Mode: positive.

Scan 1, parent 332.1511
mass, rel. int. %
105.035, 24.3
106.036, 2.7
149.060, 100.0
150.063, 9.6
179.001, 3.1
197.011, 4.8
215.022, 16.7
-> Diethylene glycol dibenzoate, O=C(OCCOCCOC(=O)c1ccccc1)c1ccccc1; C18H18O5, [M+NH4]+. No standard was run. Class: Benzene and substituted derivatives. Confidence 0.96. Elutes at 215 s.
Annotated peaks: m/z 105.035 C7H5O+ benzoyl; m/z 149.060 C9H9O2+ (*CCOC(=O)c1ccccc1)
Structure candidates for C18H18O5 [M+NH4]+, most likely first: Diethylene glycol dibenzoate, O=C(OCCOCCOC(=O)c1ccccc1)c1ccccc1, p=0.96; other, p=0.04

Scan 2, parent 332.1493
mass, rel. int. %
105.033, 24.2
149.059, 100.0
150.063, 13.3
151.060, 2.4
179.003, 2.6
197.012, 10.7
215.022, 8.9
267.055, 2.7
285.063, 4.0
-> Diethylene glycol dibenzoate, O=C(OCCOCCOC(=O)c1ccccc1)c1ccccc1; C18H18O5, [M+NH4]+. No standard was run. Class: Benzene and substituted derivatives. Confidence 0.96. Elutes at 246 s.
Annotated peaks: m/z 105.033 C7H5O+ benzoyl; m/z 149.059 C9H9O2+ (*CCOC(=O)c1ccccc1)
Structure candidates for C18H18O5 [M+NH4]+, most likely first: Diethylene glycol dibenzoate, O=C(OCCOCCOC(=O)c1ccccc1)c1ccccc1, p=0.96; other, p=0.04

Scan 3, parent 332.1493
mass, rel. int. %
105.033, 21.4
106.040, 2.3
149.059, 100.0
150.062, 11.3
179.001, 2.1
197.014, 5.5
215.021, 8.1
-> Diethylene glycol dibenzoate, O=C(OCCOCCOC(=O)c1ccccc1)c1ccccc1; C18H18O5, [M+NH4]+. No standard was run. Confidence 0.97. Elutes at 248 s.
Annotated peaks: m/z 105.033 C7H5O+ benzoyl; m/z 149.059 C9H9O2+ (*CCOC(=O)c1ccccc1)
Structure candidates for C18H18O5 [M+NH4]+, most likely first: Diethylene glycol dibenzoate, O=C(OCCOCCOC(=O)c1ccccc1)c1ccccc1, p=0.97; other, p=0.03

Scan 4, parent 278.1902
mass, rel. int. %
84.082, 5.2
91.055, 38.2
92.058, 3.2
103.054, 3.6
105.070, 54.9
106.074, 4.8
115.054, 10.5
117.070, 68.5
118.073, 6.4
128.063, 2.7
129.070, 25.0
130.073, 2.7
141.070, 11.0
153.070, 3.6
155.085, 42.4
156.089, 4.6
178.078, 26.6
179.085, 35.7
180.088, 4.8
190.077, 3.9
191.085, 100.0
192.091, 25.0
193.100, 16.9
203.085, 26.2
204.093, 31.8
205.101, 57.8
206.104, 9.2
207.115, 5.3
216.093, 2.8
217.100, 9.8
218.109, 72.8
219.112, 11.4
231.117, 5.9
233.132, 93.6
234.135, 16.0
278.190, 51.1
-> Putatively Amitriptyline (C20H23N, [M+H]+): CN(C)CCC=C1c2ccccc2CCc2ccccc21. Elutes at 278 s.
Annotated peaks: m/z 84.082 C5H10N+ (C15H14 lost); m/z 91.055 C7H7+ benzyl/tropylium; m/z 103.054 C8H7+ (C12H17N lost); m/z 105.070 C8H9+ (C12H15N lost); m/z 115.054 C9H7+ (C11H17N lost); m/z 117.070 C9H9+ (C11H15N lost); m/z 129.070 C10H9+ (C10H15N lost); m/z 141.070 C11H9+ (C9H15N lost); m/z 153.070 C12H9+ (C8H15N lost); m/z 155.085 C12H11+ (C8H13N lost); m/z 179.085 C14H11+ (C6H13N lost); m/z 191.085 C15H11+ (C5H13N lost); m/z 193.100 C15H13+ (C5H11N lost); m/z 205.101 C16H13+ (*C=C1c2ccccc2CCc2ccccc21); m/z 207.115 C16H15+ (*C=C1c2ccccc2CCc2ccccc21); m/z 233.132 C18H17+ (C2H7N lost); m/z 278.190 C20H24N+ (precursor)

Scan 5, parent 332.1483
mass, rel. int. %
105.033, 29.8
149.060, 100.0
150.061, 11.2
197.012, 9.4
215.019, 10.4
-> [M+NH4]+ of C18H18O5: Diethylene glycol dibenzoate, O=C(OCCOCCOC(=O)c1ccccc1)c1ccccc1, or an isomer much like it. Confidence 0.96. Elutes at 281 s.
Annotated peaks: m/z 105.033 C7H5O+; m/z 149.060 C9H9O2+ (C9H13NO3 lost)
Structure candidates for C18H18O5 [M+NH4]+, most likely first: Diethylene glycol dibenzoate, O=C(OCCOCCOC(=O)c1ccccc1)c1ccccc1, p=0.44; other, p=0.56

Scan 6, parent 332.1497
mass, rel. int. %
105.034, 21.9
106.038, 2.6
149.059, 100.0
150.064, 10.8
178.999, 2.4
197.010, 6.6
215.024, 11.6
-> Diethylene glycol dibenzoate, O=C(OCCOCCOC(=O)c1ccccc1)c1ccccc1; C18H18O5, [M+NH4]+. No standard was run. Confidence 0.96. Elutes at 290 s.
Annotated peaks: m/z 105.034 C7H5O+ benzoyl; m/z 149.059 C9H9O2+ (*CCOC(=O)c1ccccc1)
Structure candidates for C18H18O5 [M+NH4]+, most likely first: Diethylene glycol dibenzoate, O=C(OCCOCCOC(=O)c1ccccc1)c1ccccc1, p=0.96; other, p=0.04

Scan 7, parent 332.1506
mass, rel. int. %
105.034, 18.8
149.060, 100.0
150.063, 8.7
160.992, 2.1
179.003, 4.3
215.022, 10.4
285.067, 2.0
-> Diethylene glycol dibenzoate, O=C(OCCOCCOC(=O)c1ccccc1)c1ccccc1; C18H18O5, [M+NH4]+. No standard was run. Confidence 0.97. Elutes at 292 s.
Annotated peaks: m/z 105.034 C7H5O+ benzoyl; m/z 149.060 C9H9O2+ (*CCOC(=O)c1ccccc1)
Structure candidates for C18H18O5 [M+NH4]+, most likely first: Diethylene glycol dibenzoate, O=C(OCCOCCOC(=O)c1ccccc1)c1ccccc1, p=0.97; other, p=0.03

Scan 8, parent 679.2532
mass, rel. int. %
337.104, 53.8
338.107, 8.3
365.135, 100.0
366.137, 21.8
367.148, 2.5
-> No confident match or formula. Elutes at 293 s.

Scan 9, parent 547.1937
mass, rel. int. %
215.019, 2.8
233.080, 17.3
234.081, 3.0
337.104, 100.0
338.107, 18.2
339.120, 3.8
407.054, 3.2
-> No confident match or formula. Elutes at 294 s.

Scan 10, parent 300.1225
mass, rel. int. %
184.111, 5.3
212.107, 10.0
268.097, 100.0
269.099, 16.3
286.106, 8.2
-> Likely formula C17H17NO4 ([M+H]+, ion C17H18NO4+). Confidence 1.00. Elutes at 309 s.
Annotated peaks: m/z 184.111 C13H14N+ (C4H4O4 lost); m/z 212.107 C14H14NO+ (C3H4O3 lost); m/z 268.097 C16H14NO3+ (CH4O lost); m/z 286.106 C16H16NO4+ (CH2 lost)
Structure candidates for C17H17NO4 [M+H]+, most likely first: COC(=O)c1cc2cc3c4c(c2oc1=O)CCCN4CCC3 (in silico), p=0.20; other, p=0.80

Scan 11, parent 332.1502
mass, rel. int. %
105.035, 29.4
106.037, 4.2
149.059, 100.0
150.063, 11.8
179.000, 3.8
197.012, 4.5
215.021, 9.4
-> Diethylene glycol dibenzoate, O=C(OCCOCCOC(=O)c1ccccc1)c1ccccc1; C18H18O5, [M+NH4]+. No standard was run. Confidence 0.96. Elutes at 323 s.
Annotated peaks: m/z 105.035 C7H5O+ benzoyl; m/z 149.059 C9H9O2+ (*CCOC(=O)c1ccccc1)
Structure candidates for C18H18O5 [M+NH4]+, most likely first: Diethylene glycol dibenzoate, O=C(OCCOCCOC(=O)c1ccccc1)c1ccccc1, p=0.96; other, p=0.04

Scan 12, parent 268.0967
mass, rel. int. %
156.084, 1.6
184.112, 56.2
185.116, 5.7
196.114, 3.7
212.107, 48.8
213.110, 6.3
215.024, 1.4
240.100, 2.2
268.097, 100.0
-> The ion is C16H14NO3+. Class: Coumarins and derivatives. Confidence 0.99. Elutes at 335 s.
Annotated peaks: m/z 184.112 C13H14N+ (C3O3 lost); m/z 196.114 C14H14N+ (C2O3 lost); m/z 212.107 C14H14NO+ (C2O2 lost); m/z 268.097 C16H14NO3+ (precursor)

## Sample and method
Instrument: maXis
Preparation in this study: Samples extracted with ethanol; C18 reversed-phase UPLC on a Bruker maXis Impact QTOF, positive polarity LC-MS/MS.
This injection: material: standard mix; run type: standard; method: C18 RP-UPLC maXis Impact positive mode
Keywords: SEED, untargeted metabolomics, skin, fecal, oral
